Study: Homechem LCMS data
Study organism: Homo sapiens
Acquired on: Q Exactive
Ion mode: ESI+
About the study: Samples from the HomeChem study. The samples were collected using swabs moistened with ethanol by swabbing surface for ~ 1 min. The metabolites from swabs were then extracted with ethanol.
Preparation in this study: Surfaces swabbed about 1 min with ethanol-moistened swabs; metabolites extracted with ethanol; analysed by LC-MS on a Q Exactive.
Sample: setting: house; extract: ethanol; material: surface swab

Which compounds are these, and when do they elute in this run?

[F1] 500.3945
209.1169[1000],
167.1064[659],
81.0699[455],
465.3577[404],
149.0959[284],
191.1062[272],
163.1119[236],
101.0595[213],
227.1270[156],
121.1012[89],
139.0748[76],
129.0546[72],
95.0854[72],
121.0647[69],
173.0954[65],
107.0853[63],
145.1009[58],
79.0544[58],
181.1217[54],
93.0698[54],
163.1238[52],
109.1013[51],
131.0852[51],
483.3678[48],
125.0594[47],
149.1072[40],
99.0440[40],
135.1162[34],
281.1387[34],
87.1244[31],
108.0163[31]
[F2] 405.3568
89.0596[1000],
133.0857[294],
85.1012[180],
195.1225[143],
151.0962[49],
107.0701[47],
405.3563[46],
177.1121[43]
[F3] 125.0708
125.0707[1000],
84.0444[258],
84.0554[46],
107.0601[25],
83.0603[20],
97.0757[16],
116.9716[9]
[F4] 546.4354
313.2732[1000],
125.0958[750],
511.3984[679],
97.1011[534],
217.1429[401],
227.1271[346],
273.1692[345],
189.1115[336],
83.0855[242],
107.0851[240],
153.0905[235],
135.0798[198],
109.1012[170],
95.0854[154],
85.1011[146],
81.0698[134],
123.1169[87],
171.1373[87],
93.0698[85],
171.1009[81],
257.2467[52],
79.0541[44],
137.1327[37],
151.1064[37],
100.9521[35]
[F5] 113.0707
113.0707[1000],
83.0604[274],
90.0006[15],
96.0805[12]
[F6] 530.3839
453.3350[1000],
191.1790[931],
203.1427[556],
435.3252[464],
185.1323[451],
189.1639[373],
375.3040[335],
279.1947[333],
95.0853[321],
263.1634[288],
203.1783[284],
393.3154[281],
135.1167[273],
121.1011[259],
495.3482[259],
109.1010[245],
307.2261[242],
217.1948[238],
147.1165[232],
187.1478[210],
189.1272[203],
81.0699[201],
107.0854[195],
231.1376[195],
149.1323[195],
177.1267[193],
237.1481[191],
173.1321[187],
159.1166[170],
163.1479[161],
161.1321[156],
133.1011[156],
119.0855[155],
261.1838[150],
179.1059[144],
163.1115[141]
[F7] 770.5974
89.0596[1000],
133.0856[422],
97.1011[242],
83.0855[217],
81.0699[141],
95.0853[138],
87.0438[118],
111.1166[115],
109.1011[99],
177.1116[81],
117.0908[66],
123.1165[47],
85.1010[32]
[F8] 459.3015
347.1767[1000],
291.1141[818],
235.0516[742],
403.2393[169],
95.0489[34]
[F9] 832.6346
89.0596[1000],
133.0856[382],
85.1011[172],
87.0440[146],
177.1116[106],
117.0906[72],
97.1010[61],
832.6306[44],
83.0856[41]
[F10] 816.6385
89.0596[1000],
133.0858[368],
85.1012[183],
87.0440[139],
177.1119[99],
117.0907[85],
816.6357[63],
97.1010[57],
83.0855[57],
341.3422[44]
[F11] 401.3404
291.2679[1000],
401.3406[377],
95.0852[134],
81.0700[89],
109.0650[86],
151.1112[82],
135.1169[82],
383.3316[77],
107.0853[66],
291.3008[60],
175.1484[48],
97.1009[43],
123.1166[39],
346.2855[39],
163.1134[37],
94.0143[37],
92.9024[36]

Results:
F1 (500.3945): Ion C28H54NO6+, likely [M+NH4]+ of C28H50O6; structure open. Confidence 0.98. Retention time: 479 s.
Assigned peaks: 483.3678 C28H51O6+ (loss of NH3); 465.3577 C28H49O5+ (loss of H2O + NH3); 227.1270 C12H19O4+; 209.1169 C12H17O3+; 191.1062 C12H15O2+; 181.1217 C11H17O2+; 173.0954 C12H13O+; 167.1064 C10H15O2+; 163.1119 C11H15O+; 149.0959 C10H13O+; 145.1009 C11H13+; 139.0748 C8H11O2+; 131.0852 C10H11+; 129.0546 C6H9O3+; 125.0594 C7H9O2+; 121.1012 C9H13+; 121.0647 C8H9O+; 109.1013 C8H13+; 107.0853 C8H11+; 101.0595 C5H9O2+; 99.0440 C5H7O2+; 95.0854 C7H11+; 93.0698 C7H9+; 81.0699 C6H9+; 79.0544 C6H7+
F2 (405.3568): Ion formula C23H49O5+; adduct and structure open. Class: Organooxygen compounds. Retention time: 459 s.
Assigned peaks: 405.3563 C23H49O5+ (precursor); 195.1225 C8H19O5+; 151.0962 C6H15O4+; 107.0701 C4H11O3+; 85.1012 C6H13+
F3 (125.0708): Ion formula C6H9N2O+; adduct and structure open. Class: Diazines. Retention time: 581 s.
Assigned peaks: 125.0707 C6H9N2O+ (precursor); 107.0601 C6H7N2+ (loss of H2O); 97.0757 C5H9N2+ (loss of CO); 84.0444 C4H6NO+ (loss of C2H3N); 83.0603 C4H7N2+ (loss of C2H2O)
F4 (546.4354): Ion formula C30H60NO7+; adduct and structure open. Class: Glycerolipids. Confidence 1.00. Retention time: 505 s.
Assigned peaks: 511.3984 C30H55O6+ (loss of H2O + NH3); 313.2732 C19H37O3+; 273.1692 C14H25O5+; 257.2467 C16H33O2+; 227.1271 C12H19O4+; 217.1429 C11H21O4+; 189.1115 C9H17O4+; 171.1373 C10H19O2+; 171.1009 C9H15O3+; 153.0905 C9H13O2+; 123.1169 C9H15+; 109.1012 C8H13+; 107.0851 C8H11+; 97.1011 C7H13+; 95.0854 C7H11+; 93.0698 C7H9+; 85.1011 C6H13+; 83.0855 C6H11+; 81.0698 C6H9+; 79.0541 C6H7+
F5 (113.0707): Ion C5H9N2O+, likely [M+H]+ of C5H8N2O; structure open. Confidence 0.92. Retention time: 582 s.
Assigned peaks: 113.0707 C5H9N2O+ (precursor); 83.0604 C4H7N2+ (loss of CH2O)
F6 (530.3839): Ion C32H52NO5+, likely [M+NH4]+ of C32H48O5; structure open. Confidence 0.98. Retention time: 455 s.
Assigned peaks: 453.3350 C30H45O3+ (loss of C2H7NO2); 435.3252 C30H43O2+ (loss of C2H9NO3); 393.3154 C28H41O+ (loss of C4H11NO4); 307.2261 C19H31O3+; 279.1947 C17H27O3+; 263.1634 C16H23O3+; 261.1838 C17H25O2+; 237.1481 C14H21O3+; 231.1376 C15H19O2+; 217.1948 C16H25+; 203.1783 C15H23+; 203.1427 C14H19O+; 191.1790 C14H23+; 189.1639 C14H21+; 189.1272 C13H17O+; 187.1478 C14H19+; 185.1323 C14H17+; 179.1059 C11H15O2+; 177.1267 C12H17O+; 173.1321 C13H17+; 163.1479 C12H19+; 163.1115 C11H15O+; 161.1321 C12H17+; 159.1166 C12H15+; 149.1323 C11H17+; 147.1165 C11H15+; 135.1167 C10H15+; 133.1011 C10H13+; 121.1011 C9H13+; 119.0855 C9H11+; 109.1010 C8H13+; 107.0854 C8H11+; 95.0853 C7H11+; 81.0699 C6H9+
F7 (770.5974): Ion C40H84NO12+, likely [M+NH4]+ of C40H80O12; structure open. Confidence 0.98. Retention time: 472 s.
Candidates for C40H80O12 [M+NH4]+, with the chance of each: CCCCCCCCC=CCCCCCCCCOCCOCCOCCOCCOCCOCCOCCOCCOCCOCCOCCO (in silico): 20%; none of these: 80%
Assigned peaks: 177.1116 C8H17O4+; 133.0856 C6H13O3+; 123.1165 C9H15+; 117.0908 C6H13O2+; 111.1166 C8H15+; 109.1011 C8H13+; 97.1011 C7H13+; 95.0853 C7H11+; 89.0596 C4H9O2+; 87.0438 C4H7O2+; 83.0855 C6H11+; 81.0699 C6H9+
F8 (459.3015): Ion C28H44O3P+, likely [M+H]+ of C28H43O3P; structure open. Class: Benzene and substituted derivatives. Retention time: 501 s.
Candidates for C28H43O3P [M+H]+, with the chance of each: bis(2,4-ditert-butylphenyl) hydrogen phosphite, CC(C)(C)c1ccc(OP(O)Oc2ccc(C(C)(C)C)cc2C(C)(C)C)c(C(C)(C)C)c1: 49%; bis(3,5-ditert-butylphenyl) hydrogen phosphite, CC(C)(C)c1cc(OP(O)Oc2cc(C(C)(C)C)cc(C(C)(C)C)c2)cc(C(C)(C)C)c1: 3%; bis(3,4-ditert-butylphenyl) hydrogen phosphite, CC(C)(C)c1ccc(OP(O)Oc2ccc(C(C)(C)C)c(C(C)(C)C)c2)cc1C(C)(C)C: 3%; none of these: 45%
Assigned peaks: 403.2393 C24H36O3P+ (loss of C4H8); 347.1767 C20H28O3P+ (loss of C8H16); 291.1141 C16H20O3P+ (loss of C12H24); 235.0516 C12H12O3P+
F9 (832.6346): Ion C42H90NO14+, likely [M+NH4]+ of C42H86O14; structure open. Class: Organooxygen compounds. Confidence 0.95. Retention time: 463 s.
Candidates for C42H86O14 [M+NH4]+, with the chance of each: CCCCCCCCCCCCCCCCOCCOCCOCCOCCOCCOCCOCCOCCOCCOCCOCCOCCOCCO: 30%; none of these: 70%
Assigned peaks: 832.6306 C42H90NO14+ (precursor); 177.1116 C8H17O4+; 133.0856 C6H13O3+; 117.0906 C6H13O2+; 97.1010 C7H13+; 89.0596 C4H9O2+; 87.0440 C4H7O2+; 85.1011 C6H13+; 83.0856 C6H11+
F10 (816.6385): Ion C42H90NO13+, likely [M+NH4]+ of C42H86O13; structure open. Class: Organooxygen compounds. Confidence 0.97. Retention time: 498 s.
Candidates for C42H86O13 [M+NH4]+, with the chance of each: CCCCCCCCCCCCCCCCCCOCCOCCOCCOCCOCCOCCOCCOCCOCCOCCOCCOCCO: 30%; none of these: 70%
Assigned peaks: 816.6357 C42H90NO13+ (precursor); 177.1119 C8H17O4+; 133.0858 C6H13O3+; 117.0907 C6H13O2+; 97.1010 C7H13+; 89.0596 C4H9O2+; 87.0440 C4H7O2+; 85.1012 C6H13+; 83.0855 C6H11+
F11 (401.3404): Ion formula C27H45O2+; adduct and structure open. Confidence 0.99. Retention time: 484 s.
Assigned peaks: 401.3406 C27H45O2+ (precursor); 291.2679 C20H35O+ (loss of C7H10O); 175.1484 C13H19+; 151.1112 C10H15O+; 135.1169 C10H15+; 109.0650 C7H9O+; 107.0853 C8H11+; 97.1009 C7H13+; 95.0852 C7H11+; 81.0700 C6H9+
